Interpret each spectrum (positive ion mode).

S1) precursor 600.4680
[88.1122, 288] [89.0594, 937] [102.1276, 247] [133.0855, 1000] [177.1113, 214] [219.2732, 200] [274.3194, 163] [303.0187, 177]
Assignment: Ion formula C30H66NO10+; adduct and structure open. Class: Organooxygen compounds. Estimated probability 0.90. RT 1248 s. Collision energy 30.
Peak formulas, by exact mass: 89.0594 = C4H9O2+; 133.0855 = C6H13O3+; 177.1113 = C8H17O4+

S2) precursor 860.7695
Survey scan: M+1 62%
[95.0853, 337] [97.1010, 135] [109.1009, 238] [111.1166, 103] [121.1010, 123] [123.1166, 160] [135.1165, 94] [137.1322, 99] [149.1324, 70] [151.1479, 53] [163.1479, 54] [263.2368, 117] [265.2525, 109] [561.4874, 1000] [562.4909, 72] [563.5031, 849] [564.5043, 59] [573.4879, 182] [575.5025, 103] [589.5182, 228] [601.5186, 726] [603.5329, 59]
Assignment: Lipid: TG 51:3 (C54H98O6, [M+NH4]+). RT 1249 s. Collision energy 30.
Peak formulas, by exact mass: 95.0853 = C7H11+; 97.1010 = C7H13+; 109.1009 = C8H13+; 111.1166 = C8H15+; 121.1010 = C9H13+; 123.1166 = C9H15+; 135.1165 = C10H15+; 137.1322 = C10H17+; 149.1324 = C11H17+; 151.1479 = C11H19+; 163.1479 = C12H19+; 263.2368 = C18H31O+; 265.2525 = C18H33O+; 561.4874 = C36H65O4+; 563.5031 = C36H67O4+; 573.4879 = C37H65O4+; 575.5025 = C37H67O4+; 589.5182 = C38H69O4+; 601.5186 = C39H69O4+; 603.5329 = C39H71O4+

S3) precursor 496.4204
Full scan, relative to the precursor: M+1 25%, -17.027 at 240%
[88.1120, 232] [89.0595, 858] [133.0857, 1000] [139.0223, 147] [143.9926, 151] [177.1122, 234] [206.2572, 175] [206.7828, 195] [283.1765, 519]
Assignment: Ion formula C26H58NO7+; adduct and structure open. Estimated probability 0.92. RT 1248 s. Collision energy 30.

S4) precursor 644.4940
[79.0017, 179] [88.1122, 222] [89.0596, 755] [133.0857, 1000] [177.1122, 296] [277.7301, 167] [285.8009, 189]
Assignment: Ion formula C32H70NO11+; adduct and structure open. Class: Organooxygen compounds. Estimated probability 0.99. RT 1248 s. Collision energy 30.
Peak formulas, by exact mass: 79.0017 = CH3O4+; 89.0596 = C4H9O2+; 133.0857 = C6H13O3+; 177.1122 = C8H17O4+

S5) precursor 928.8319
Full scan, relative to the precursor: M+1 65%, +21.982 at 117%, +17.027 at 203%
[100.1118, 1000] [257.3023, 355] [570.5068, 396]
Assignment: Ion formula C59H110NO6+; adduct and structure open. Class: Glycerolipids. Estimated probability 0.93. RT 1247 s. Collision energy 30.
Peak formulas, by exact mass: 570.5068 = C34H68NO5+

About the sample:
Organism or sample type: Caenorhabditis elegans
MS platform: Thermo Orbitrap ID-X Tribrid
Study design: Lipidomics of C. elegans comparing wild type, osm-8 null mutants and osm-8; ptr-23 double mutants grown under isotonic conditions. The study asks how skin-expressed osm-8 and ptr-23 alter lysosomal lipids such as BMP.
Material: whole worms (day 1 adults)
Method: positive mode lipidomics, C18
Time: day 1 adult
Medium: NGM plates with OP50, 51 mM NaCl
Genotype: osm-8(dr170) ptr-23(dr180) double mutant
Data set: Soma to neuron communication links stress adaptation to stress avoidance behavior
